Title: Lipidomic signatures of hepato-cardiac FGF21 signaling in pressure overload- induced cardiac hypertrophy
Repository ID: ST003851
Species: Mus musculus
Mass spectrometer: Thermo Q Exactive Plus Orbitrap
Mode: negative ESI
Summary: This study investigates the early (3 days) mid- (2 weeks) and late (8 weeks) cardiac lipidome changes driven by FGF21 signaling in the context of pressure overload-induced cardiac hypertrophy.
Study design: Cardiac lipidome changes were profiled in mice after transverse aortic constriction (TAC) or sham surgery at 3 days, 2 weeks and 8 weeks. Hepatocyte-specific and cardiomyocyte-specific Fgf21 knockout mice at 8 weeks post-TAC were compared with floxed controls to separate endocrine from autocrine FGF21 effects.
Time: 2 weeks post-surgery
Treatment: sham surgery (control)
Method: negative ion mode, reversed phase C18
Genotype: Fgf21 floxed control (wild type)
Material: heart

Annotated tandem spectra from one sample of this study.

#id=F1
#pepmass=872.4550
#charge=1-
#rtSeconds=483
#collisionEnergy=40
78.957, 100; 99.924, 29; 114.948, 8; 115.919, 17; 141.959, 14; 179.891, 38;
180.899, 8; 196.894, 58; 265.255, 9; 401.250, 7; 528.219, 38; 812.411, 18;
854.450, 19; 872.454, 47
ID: Unassigned.

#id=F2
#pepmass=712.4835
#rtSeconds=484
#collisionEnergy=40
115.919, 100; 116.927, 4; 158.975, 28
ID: Not annotated.

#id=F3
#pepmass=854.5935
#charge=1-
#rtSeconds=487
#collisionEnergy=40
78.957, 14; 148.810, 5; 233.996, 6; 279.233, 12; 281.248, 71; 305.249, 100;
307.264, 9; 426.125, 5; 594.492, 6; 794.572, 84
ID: Fragments are those of a phosphatidylcholine. Mass fits PC 18:1_20:3, C46H84NO8P, as [M+HCOO]-.
Peak assignments: 794.572 C45H81NO8P- (C2H4O2 lost); 307.264 C20H35O2-; 305.249 C20H33O2-; 281.248 C18H33O2-; 279.233 C18H31O2-

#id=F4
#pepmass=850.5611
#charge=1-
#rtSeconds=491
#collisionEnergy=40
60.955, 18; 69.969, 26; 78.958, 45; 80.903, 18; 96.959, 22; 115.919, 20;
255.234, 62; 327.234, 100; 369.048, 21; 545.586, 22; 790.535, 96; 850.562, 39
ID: [M+HCOO]- of PC 16:0_22:6, C46H80NO8P (rule-based lipid annotation). Double-bond positions are not determined.

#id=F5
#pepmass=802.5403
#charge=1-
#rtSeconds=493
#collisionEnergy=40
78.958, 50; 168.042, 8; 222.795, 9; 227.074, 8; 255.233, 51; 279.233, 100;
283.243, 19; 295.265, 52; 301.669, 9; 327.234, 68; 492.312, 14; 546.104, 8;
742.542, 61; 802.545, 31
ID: Best ion formula, uncertain: C46H77NO8P-.
Peak assignments: 802.545 C46H77NO8P- precursor; 492.312 C31H42NO4-; 327.234 C22H31O2-; 295.265 C19H35O2-; 283.243 C21H31-; 279.233 C18H31O2-; 255.233 C16H31O2-

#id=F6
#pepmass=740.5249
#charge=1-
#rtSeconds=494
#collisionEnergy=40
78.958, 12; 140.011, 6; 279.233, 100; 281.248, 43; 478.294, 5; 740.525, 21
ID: phosphatidylethanolamine; PE 18:1_18:2; C41H76NO8P; [M-H]-.
Peak assignments: 740.525 C41H75NO8P- precursor; 478.294 C23H45NO7P-; 281.248 C18H33O2-; 279.233 C18H31O2-

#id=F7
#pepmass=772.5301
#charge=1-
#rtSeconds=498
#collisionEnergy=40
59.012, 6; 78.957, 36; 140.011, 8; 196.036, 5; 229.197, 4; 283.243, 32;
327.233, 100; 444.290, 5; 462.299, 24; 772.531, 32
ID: Ion C45H75NO7P-, likely [M-H]- of C45H76NO7P; structure open. Likely class: Glycerophospholipids. (p = 1.00).
Peak assignments: 772.531 C45H75NO7P- precursor; 462.299 C23H45NO6P-; 327.233 C22H31O2-; 283.243 C21H31-; 229.197 C17H25-

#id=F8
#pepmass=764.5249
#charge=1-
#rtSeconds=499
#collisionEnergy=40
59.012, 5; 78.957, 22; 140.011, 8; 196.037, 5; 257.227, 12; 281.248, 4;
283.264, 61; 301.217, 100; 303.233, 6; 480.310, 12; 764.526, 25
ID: [M-H]- of PE 18:0_20:5, C43H76NO8P (rule-based lipid annotation).
Peak assignments: 764.526 C43H75NO8P- precursor; 480.310 C23H47NO7P-; 303.233 C20H31O2-; 301.217 C20H29O2-; 283.264 C18H35O2-; 257.227 C19H29-; 196.037 C5H11NO5P-

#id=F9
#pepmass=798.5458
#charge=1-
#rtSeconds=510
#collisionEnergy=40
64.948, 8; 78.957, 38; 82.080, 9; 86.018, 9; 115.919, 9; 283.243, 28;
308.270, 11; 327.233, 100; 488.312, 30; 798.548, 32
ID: Ion C47H77NO7P-, likely [M-H]- of C47H78NO7P; structure open. Likely class: Glycerophospholipids. (p = 0.98).
Peak assignments: 798.548 C47H77NO7P- precursor; 327.233 C22H31O2-; 283.243 C21H31-

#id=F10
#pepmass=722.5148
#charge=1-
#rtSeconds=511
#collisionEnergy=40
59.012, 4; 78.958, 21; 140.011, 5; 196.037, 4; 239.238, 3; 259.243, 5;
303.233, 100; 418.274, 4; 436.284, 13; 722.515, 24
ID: Ion C41H73NO7P-, likely [M-H]- of C41H74NO7P; structure open. (p = 1.00).
Peak assignments: 722.515 C41H73NO7P- precursor; 436.284 C21H43NO6P-; 303.233 C20H31O2-; 259.243 C19H31-

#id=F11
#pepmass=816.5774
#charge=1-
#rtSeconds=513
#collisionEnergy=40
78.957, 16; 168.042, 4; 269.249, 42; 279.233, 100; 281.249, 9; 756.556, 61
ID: Head-group and chain ions give phosphatidylcholine: PC 17:0_18:2, C43H82NO8P, [M+HCOO]-.
Peak assignments: 756.556 C42H79NO8P- (C2H4O2 lost); 281.249 C18H33O2-; 279.233 C18H31O2-; 269.249 C17H33O2-; 168.042 C4H11NO4P-

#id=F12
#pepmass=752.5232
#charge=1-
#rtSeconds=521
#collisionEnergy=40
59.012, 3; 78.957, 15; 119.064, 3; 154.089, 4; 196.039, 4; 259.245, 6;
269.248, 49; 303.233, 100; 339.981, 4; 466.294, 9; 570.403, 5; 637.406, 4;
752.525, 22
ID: [M-H]- of PE 17:0_20:4, C42H76NO8P (rule-based lipid annotation).
Peak assignments: 752.525 C42H75NO8P- precursor; 466.294 C22H45NO7P-; 303.233 C20H31O2-; 269.248 C17H33O2-; 196.039 C5H11NO5P-

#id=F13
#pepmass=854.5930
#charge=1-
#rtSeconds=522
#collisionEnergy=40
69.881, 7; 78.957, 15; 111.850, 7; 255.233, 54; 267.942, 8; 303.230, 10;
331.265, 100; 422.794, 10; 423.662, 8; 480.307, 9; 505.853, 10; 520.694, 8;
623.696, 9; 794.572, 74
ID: Lipid: PC 16:0_22:4 (C46H84NO8P, [M+HCOO]-).
Peak assignments: 331.265 C22H35O2-; 255.233 C16H31O2-

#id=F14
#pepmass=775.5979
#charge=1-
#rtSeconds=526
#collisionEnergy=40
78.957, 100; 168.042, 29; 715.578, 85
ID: SM 36:1;O2, C41H83N2O6P, [M+HCOO]-; sphingomyelin by its class-specific fragments.
Peak assignments: 168.042 C4H11NO4P-

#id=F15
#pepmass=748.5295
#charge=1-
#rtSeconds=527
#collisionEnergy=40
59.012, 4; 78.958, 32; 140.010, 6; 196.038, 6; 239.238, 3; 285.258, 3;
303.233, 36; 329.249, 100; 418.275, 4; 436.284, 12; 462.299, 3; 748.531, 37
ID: Ion C43H75NO7P-, likely [M-H]- of C43H76NO7P; structure open. Likely class: Glycerophospholipids. (p = 0.99).
Peak assignments: 748.531 C43H75NO7P- precursor; 436.284 C21H43NO6P-; 329.249 C22H33O2-; 303.233 C20H31O2-; 196.038 C5H11NO5P-

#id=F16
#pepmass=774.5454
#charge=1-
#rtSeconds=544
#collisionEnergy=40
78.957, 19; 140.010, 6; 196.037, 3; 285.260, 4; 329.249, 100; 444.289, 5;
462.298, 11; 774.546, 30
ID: Ion C45H77NO7P-, likely [M-H]- of C45H78NO7P; structure open. Likely class: Glycerophospholipids. (p = 1.00).
Peak assignments: 774.546 C45H77NO7P- precursor; 462.298 C23H45NO6P-; 444.289 C23H43NO5P-; 329.249 C22H33O2-

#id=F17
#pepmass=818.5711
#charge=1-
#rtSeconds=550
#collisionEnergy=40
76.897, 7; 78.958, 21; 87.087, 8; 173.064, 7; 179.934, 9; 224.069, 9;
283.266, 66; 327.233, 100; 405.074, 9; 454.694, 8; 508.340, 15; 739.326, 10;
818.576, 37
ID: Ion C47H81NO8P-, likely [M-H]- of C47H82NO8P; structure open. Likely class: Glycerophospholipids. (p = 0.96).
Peak assignments: 818.576 C47H81NO8P- precursor; 508.340 C25H51NO7P-; 327.233 C22H31O2-; 224.069 C7H15NO5P-
Candidates for C47H82NO8P [M-H]-, with the chance of each: CCC=CCC=CCC=CCC=CCC=CCC=CCCC(=O)OC(COC(=O)CCCCCCCCCCCCCCCCC)COP(=O)(O)OCCN(C)C 30%; CCC=CCC=CCC=CCC=CCC=CCC=CCCC(=O)OCC(COP(=O)(O)OCCN(C)C)OC(=O)CCCCCCCCCCCCCCCCC 18%; other 52%

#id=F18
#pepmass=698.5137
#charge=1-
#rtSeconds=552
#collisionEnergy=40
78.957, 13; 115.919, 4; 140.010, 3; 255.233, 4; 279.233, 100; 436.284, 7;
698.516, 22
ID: Ion C39H73NO7P-, likely [M-H]- of C39H74NO7P; structure open. (p = 1.00).
Peak assignments: 698.516 C39H73NO7P- precursor; 279.233 C18H31O2-; 255.233 C16H31O2-

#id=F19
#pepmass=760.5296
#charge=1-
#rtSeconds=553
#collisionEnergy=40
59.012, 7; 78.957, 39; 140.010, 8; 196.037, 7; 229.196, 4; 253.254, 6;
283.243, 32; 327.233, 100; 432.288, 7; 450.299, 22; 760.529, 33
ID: Ion C44H75NO7P-, likely [M-H]- of C44H76NO7P; structure open. Likely class: Glycerophospholipids. (p = 0.99).
Peak assignments: 760.529 C44H75NO7P- precursor; 450.299 C22H45NO6P-; 432.288 C22H43NO5P-; 327.233 C22H31O2-; 283.243 C21H31-; 253.254 C17H33O-; 196.037 C5H11NO5P-

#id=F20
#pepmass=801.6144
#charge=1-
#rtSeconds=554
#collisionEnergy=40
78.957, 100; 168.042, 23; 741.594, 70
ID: Fragments are those of a sphingomyelin. Mass fits SM 38:2;O2, C43H85N2O6P, as [M+HCOO]-. Only the total of carbons and double bonds is known.
Peak assignments: 168.042 C4H11NO4P-

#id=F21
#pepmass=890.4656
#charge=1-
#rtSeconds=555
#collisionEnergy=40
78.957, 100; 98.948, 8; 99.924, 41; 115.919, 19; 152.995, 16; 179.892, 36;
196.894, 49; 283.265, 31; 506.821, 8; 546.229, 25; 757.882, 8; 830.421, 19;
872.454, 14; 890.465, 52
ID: No confident match or formula.

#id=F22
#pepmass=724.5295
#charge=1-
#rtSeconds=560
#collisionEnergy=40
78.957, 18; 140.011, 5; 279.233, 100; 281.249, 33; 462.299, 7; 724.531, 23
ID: Ion C41H75NO7P-, likely [M-H]- of C41H76NO7P; structure open. (p = 0.98).
Peak assignments: 724.531 C41H75NO7P- precursor; 462.299 C23H45NO6P-; 281.249 C18H33O2-; 279.233 C18H31O2-; 140.011 C2H7NO4P-

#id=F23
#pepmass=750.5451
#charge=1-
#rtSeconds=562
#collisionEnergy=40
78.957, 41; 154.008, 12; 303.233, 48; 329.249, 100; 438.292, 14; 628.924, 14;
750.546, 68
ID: Lipid PE O-38:5 (C43H78NO7P, [M-H]-); chains and positions are not fixed. (p = 0.94).
Peak assignments: 750.546 C43H77NO7P- precursor; 329.249 C22H33O2-; 303.233 C20H31O2-

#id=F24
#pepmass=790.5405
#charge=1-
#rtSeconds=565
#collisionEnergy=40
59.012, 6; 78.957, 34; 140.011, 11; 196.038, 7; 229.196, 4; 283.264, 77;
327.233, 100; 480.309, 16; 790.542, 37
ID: [M-H]- of PE 18:0_22:6, C45H78NO8P (rule-based lipid annotation).
Peak assignments: 790.542 C45H77NO8P- precursor; 480.309 C23H47NO7P-; 327.233 C22H31O2-; 283.264 C18H35O2-; 229.196 C17H25-; 196.038 C5H11NO5P-; 140.011 C2H7NO4P-

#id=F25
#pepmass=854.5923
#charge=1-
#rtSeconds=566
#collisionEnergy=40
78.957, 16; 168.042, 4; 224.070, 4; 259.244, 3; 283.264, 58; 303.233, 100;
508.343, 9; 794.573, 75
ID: Level 3: PC 18:0_20:4 | C46H84NO8P | [M+HCOO]-.
Peak assignments: 303.233 C20H31O2-; 283.264 C18H35O2-; 224.070 C7H15NO5P-; 168.042 C4H11NO4P-

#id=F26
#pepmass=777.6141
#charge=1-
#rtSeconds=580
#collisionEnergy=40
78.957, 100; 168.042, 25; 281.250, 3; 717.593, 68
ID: [M+HCOO]- of SM 36:0;O2, C41H85N2O6P (rule-based lipid annotation).
Peak assignments: 717.593 C40H82N2O6P- (C2H4O2 lost); 168.042 C4H11NO4P-

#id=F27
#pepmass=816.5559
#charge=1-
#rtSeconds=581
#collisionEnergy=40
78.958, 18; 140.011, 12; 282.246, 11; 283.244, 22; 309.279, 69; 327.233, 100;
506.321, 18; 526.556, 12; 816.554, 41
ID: Head-group and chain ions give phosphatidylethanolamine: PE 20:1_22:6, C47H80NO8P, [M-H]-.
Peak assignments: 816.554 C47H79NO8P- precursor; 526.556 C34H72NO2-; 327.233 C22H31O2-; 309.279 C20H37O2-; 283.244 C21H31-; 140.011 C2H7NO4P-

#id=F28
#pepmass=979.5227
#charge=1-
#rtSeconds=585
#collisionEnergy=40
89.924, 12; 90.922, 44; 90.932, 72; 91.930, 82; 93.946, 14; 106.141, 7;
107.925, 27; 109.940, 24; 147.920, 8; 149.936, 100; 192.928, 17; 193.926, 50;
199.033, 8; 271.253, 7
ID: Unknown.

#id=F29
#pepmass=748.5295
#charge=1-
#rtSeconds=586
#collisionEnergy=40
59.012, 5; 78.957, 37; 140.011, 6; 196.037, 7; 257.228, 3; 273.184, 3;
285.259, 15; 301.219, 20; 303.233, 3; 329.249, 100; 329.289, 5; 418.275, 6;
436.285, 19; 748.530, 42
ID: Ion C43H75NO7P-, likely [M-H]- of C43H76NO7P; structure open. Likely class: Glycerophospholipids. (p = 0.99).
Peak assignments: 748.530 C43H75NO7P- precursor; 329.249 C22H33O2-; 285.259 C21H33-; 196.037 C5H11NO5P-; 140.011 C2H7NO4P-

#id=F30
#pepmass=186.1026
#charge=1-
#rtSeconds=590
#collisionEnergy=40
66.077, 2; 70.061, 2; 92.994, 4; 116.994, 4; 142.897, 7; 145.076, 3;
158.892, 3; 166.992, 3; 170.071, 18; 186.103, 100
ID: Not annotated.
